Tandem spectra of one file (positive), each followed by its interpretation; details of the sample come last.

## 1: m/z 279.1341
70.0655 15 C4H8N+ pyrrolinium (proline/pyrrolidine immonium)
91.0543 3 C7H7+ benzyl/tropylium
114.0552 5 C5H8NO2+
116.0708 100 C5H10NO2+
117.0741 6
119.0494 5 C8H7O+
120.0810 3 C8H10N+ phenylalanine immonium
136.0761 95 C8H10NO+ tyrosine immonium
137.0793 8
147.0443 3 C9H7O2+
262.1076 3 C14H16NO4+
279.1338 16 C14H19N2O4+ precursor
Assignment: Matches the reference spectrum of tyrosyl-proline. Formula C14H18N2O4, ion [M+H]+, structure NC(Cc1ccc(O)cc1)C(=O)N1CCCC1C(=O)O. RT = 41 s

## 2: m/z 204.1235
81.0701 27 C6H9+
86.0965 44 C5H12N+
108.0445 100 C6H6NO+
109.0650 51 C7H9O+
123.0807 61 C8H11O+
140.1439 19
141.0914 37 C8H13O2+
142.0867 22 C7H12NO2+
151.0757 28 C9H11O2+
158.1540 34
169.0860 60 C9H13O3+
178.0503 25
186.1129 25 C9H16NO3+
187.0966 41 C9H15O4+
Assignment: Composition C9H18NO4+; not identified further. RT = 42 s

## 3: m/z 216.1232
70.0655 22 C4H8N+
72.0447 11 C3H6NO+
72.0810 21 C4H10N+
81.0701 71 C6H9+
90.0550 100 C3H8NO2+
95.0493 13 C6H7O+
116.0707 35 C5H10NO2+
170.0814 17 C8H12NO3+
180.1021 35 C10H14NO2+
181.0862 18 C10H13O3+
198.0766 37
198.1129 76 C10H16NO3+
199.1167 11
216.1231 49 C10H18NO4+ precursor
Assignment: Composition C10H18NO4+; not identified further. RT = 43 s

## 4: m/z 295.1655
71.0494 2 C4H7O+
84.0809 30 C5H10N+
85.0649 3 C5H9O+
86.0965 5 C5H12N+
88.0758 4 C4H10NO+
96.0444 12 C5H6NO+
102.0914 2 C5H12NO+
130.0866 37 C6H12NO2+
131.0898 2
138.1280 3 C9H16N+
154.1228 3 C9H16NO+
200.1285 6 C10H18NO3+
225.1236 5 C11H17N2O3+
295.1654 100 C15H23N2O4+ precursor
Assignment: Composition C15H23N2O4+; not identified further. Class: Carboxylic acids and derivatives. RT = 46 s

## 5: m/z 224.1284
58.0656 13 C3H8N+
79.0544 10 C6H7+
93.0700 26 C7H9+
113.9639 17
120.0810 8 C8H10N+
121.0650 18 C8H9O+
141.9588 20
152.0708 20 C8H10NO2+
155.9748 10
159.9692 9
160.1122 29 C11H14N+
165.0549 36 C9H9O3+
178.1228 34 C11H16NO+
224.1283 100 C12H18NO3+ precursor
Assignment: Composition C12H18NO3+; not identified further. RT = 49 s

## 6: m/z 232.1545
55.0547 5 C4H7+
72.0811 100 C4H10N+
73.0844 10
86.0966 26 C5H12N+
87.0999 4
132.1023 7 C6H14NO2+
151.0755 2
152.0710 2
186.1152 2
215.1181 24
232.1547 3 C11H22NO4+ precursor
Assignment: Composition C11H22NO4+; not identified further. Class: Carboxylic acids and derivatives. RT = 54 s

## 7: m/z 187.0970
55.9349 9
79.0544 9 C6H7+
81.0701 73 C6H9+
95.0856 24 C7H11+
97.0650 12 C6H9O+
99.0806 54 C6H11O+
109.0650 43 C7H9O+
111.0442 8 C6H7O2+
123.0807 47 C8H11O+
127.0756 31 C7H11O2+
141.0914 100 C8H13O2+
151.0756 17 C9H11O2+
163.9402 10
169.0862 26 C9H13O3+
Assignment: Composition C9H15O4+; not identified further. RT = 54 s

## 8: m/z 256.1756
89.0598 100 C4H9O2+
90.0631 5
133.0862 60 C6H13O3+
134.0895 5
151.0967 5 C6H15O4+
177.1124 7 C8H17O4+
195.1231 4
239.1491 62 C10H23O6+
240.1520 8
Assignment: C10H22O6, seen as [M+NH4]+; assigned to pentaethylene glycol, OCCOCCOCCOCCOCCO. Class: Organooxygen compounds. RT = 61 s.
Possible structures for C10H22O6 [M+NH4]+ (probability): 0.91 pentaethylene glycol, OCCOCCOCCOCCOCCO; 0.09 none of these

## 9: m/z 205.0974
118.0653 9 C8H8N+
132.0811 5 C9H10N+
144.0811 13 C10H10N+
146.0603 90 C9H8NO+
147.0636 9
159.0918 9 C10H11N2+
170.0602 4 C11H8NO+
188.0710 100 C11H10NO2+
189.0743 13
205.0973 2 C11H13N2O2+ precursor
Assignment: C11H12N2O2, seen as [M+H]+. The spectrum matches Tryptophan, NC(Cc1c[nH]c2ccccc12)C(=O)O (MSI level 2). Could also be O=C(O)CNCc1c[nH]c2ccccc12. RT = 65 s

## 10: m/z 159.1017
55.9349 6
72.9374 11
81.0701 8 C6H9+
90.9477 7
95.0856 7 C7H11+
97.0649 100 C6H9O+
98.0682 6
113.9639 79
123.0806 7 C8H11O+
128.9510 8
131.9745 19
141.0913 42 C8H13O2+
141.9589 6
142.0946 4
Assignment: Likely formula C8H14O3 ([M+H]+, ion C8H15O3+). RT = 74 s

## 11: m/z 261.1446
84.0445 33 C4H6NO+
86.0965 100 C5H12N+
87.1001 6
130.0501 20 C5H8NO3+
132.1022 69 C6H14NO2+
133.1059 4
169.0863 4 C9H13O3+
198.1129 14 C10H16NO3+
202.1447 3
214.1446 4
216.0329 7
220.9572 4
244.1182 15 C11H18NO5+
261.1441 12 C11H21N2O5+ precursor
Assignment: [M+H]+ of gamma-Glutamylleucine (C11H20N2O5); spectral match. CC(C)CC(N=C(O)CCC(N)C(=O)O)C(=O)O No standard was run, so an isomer is possible. RT = 74 s

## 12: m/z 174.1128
69.0703 16 C5H9+
72.0811 27 C4H10N+
93.0699 27 C7H9+
95.0856 20 C7H11+
97.0649 88 C6H9O+
111.0806 32 C7H11O+
114.0917 15 C6H12NO+
125.0028 22
129.0913 30 C7H13O2+
139.0757 59 C8H11O2+
141.0913 68
156.1020 100 C8H14NO2+
157.0861 36 C8H13O3+
174.1125 20 C8H16NO3+ precursor
Assignment: Composition C8H16NO3+; not identified further. RT = 76 s

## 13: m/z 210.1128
62.0605 100 C2H8NO+
87.0442 21 C4H7O2+
95.0858 15 C7H11+
99.0443 14 C5H7O2+
105.0337 47 C7H5O+
107.0493 69 C7H7O+
140.0346 26 C6H6NO3+
149.0600 87 C9H9O2+
151.0396 13 C8H7O3+
151.1234 14
192.1026 18 C11H14NO2+
193.1342 22
193.9308 25
210.1130 61 C11H16NO3+ precursor
Assignment: Likely formula C11H15NO3 ([M+H]+, ion C11H16NO3+). RT = 77 s.
Possible structures for C11H15NO3 [M+H]+ (probability): 0.24 NCCOC(=O)CCc1ccccc1O; 0.04 N-(2-hydroxyethyl)-3-(4-hydroxyphenyl)propanamide, O=C(CCc1ccc(O)cc1)NCCO; 0.03 NCCOC(=O)CCc1ccc(O)cc1 (in silico); 0.69 none of these

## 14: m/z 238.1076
58.0657 16 C3H8N+
59.0497 15 C3H7O+
89.0597 32 C4H9O2+
105.0338 25 C7H5O+
123.0807 14 C8H11O+
133.0866 17 C6H13O3+
135.0446 15 C8H7O2+
145.0650 74 C10H9O+
150.0915 81 C9H12NO+
163.0756 22 C10H11O2+
190.0866 100 C11H12NO2+
202.0867 22 C12H12NO2+
220.0973 37 C12H14NO3+
238.1074 91 C12H16NO4+ precursor
Assignment: Likely formula C12H15NO4 ([M+H]+, ion C12H16NO4+). RT = 79 s

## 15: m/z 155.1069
72.9374 41
81.0701 21 C6H9+
95.0492 25 C6H7O+
95.0856 45 C7H11+
97.0649 100 C6H9O+
99.0441 37 C5H7O2+
109.0649 22 C7H9O+
109.1014 24 C8H13+
111.0807 17 C7H11O+
113.9639 92
127.0756 18 C7H11O2+
131.9746 27
137.0601 21
155.1069 54 C9H15O2+ precursor
Assignment: Likely formula C9H14O2 ([M+H]+, ion C9H15O2+). RT = 83 s

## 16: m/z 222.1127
58.0656 56 C3H8N+
91.0542 19 C7H7+
93.0700 18 C7H9+
113.9640 31
119.0494 61 C8H7O+
121.0652 11 C8H9O+
135.0444 18 C8H7O2+
141.9589 35
155.9751 14
159.9691 20
165.0549 32 C9H9O3+
178.1230 53 C11H16NO+
200.9728 11
222.1126 100 C12H16NO3+ precursor
Assignment: Composition C12H16NO3+; not identified further. RT = 85 s

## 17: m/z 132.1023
62.9294 5
69.0702 5 C5H9+
72.9374 13
86.0600 3
86.0965 100 C5H12N+
87.0999 6
90.9478 5
106.9921 4
113.9639 12
114.0550 3
121.9664 4
125.0028 5
132.1022 5 C6H14NO2+ precursor
Assignment: Likely formula C6H13NO2 ([M+H]+, ion C6H14NO2+). RT = 86 s.
Possible structures for C6H13NO2 [M+H]+ (probability): 0.14 Leucine, CC(C)CC(N)C(=O)O; 0.12 Isoleucine, CCC(C)C(N)C(=O)O; 0.05 Norleucine, CCCCC(N)C(=O)O; 0.69 none of these

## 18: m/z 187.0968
55.9349 45
81.0701 54 C6H9+
95.0856 44 C7H11+
105.9349 42
109.0649 49 C7H9O+
113.0234 31 C5H5O3+
116.9519 30
119.9754 46
123.0806 100 C8H11O+
125.0965 35 C8H13O+
141.0912 32 C8H13O2+
151.0756 35 C9H11O2+
153.0912 31
163.9402 49
Assignment: Composition C9H15O4+; not identified further. RT = 90 s.
Possible structures for C9H14O4 [M+H]+ (probability): 0.09 5-(2-Methylpropyl)tetrahydro-2-oxo-3-furancarboxylic acid, CC(C)CC1CC(C(=O)O)C(=O)O1; 0.06 1,1-Cyclopentanediacetic acid, O=C(O)CC1(CC(=O)O)CCCC1; 0.03 CCC1(O)CC2CC(=O)OC2C1O; 0.82 none of these

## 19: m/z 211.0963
81.0700 14 C6H9+
99.0442 16 C5H7O2+
105.0336 54 C7H5O+
109.0650 17 C7H9O+
147.0920 14
149.0600 100 C9H9O2+
151.0752 13 C9H11O2+
151.1119 14
153.0912 19 C9H13O2+
165.1024 33
166.0866 13
167.0706 16 C9H11O3+
193.0976 36
193.9306 23
Assignment: Likely formula C11H14O4 ([M+H]+, ion C11H15O4+). RT = 95 s.
Possible structures for C11H14O4 [M+H]+ (probability): 0.36 2-(2-Hydroxyethoxy)ethyl benzoate, O=C(OCCOCCO)c1ccccc1; 0.64 none of these

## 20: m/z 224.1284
58.0656 14 C3H8N+
60.0813 8 C3H10N+
79.0544 12 C6H7+
93.0700 36 C7H9+
113.9638 30
121.0650 22 C8H9O+
134.0967 9 C9H12N+
141.9589 38
155.9748 15
159.9692 14
161.1070 8
165.0547 39 C9H9O3+
200.9728 12
224.1283 100 C12H18NO3+ precursor
Assignment: Composition C12H18NO3+; not identified further. RT = 96 s

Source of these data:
Species: Homo sapiens
Mass spectrometer: Q Exactive
Study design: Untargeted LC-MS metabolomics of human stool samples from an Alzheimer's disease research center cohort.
Material: stool
Data set: U19 Stanford ADRC Samples
Keywords: metabolomics, stool samples
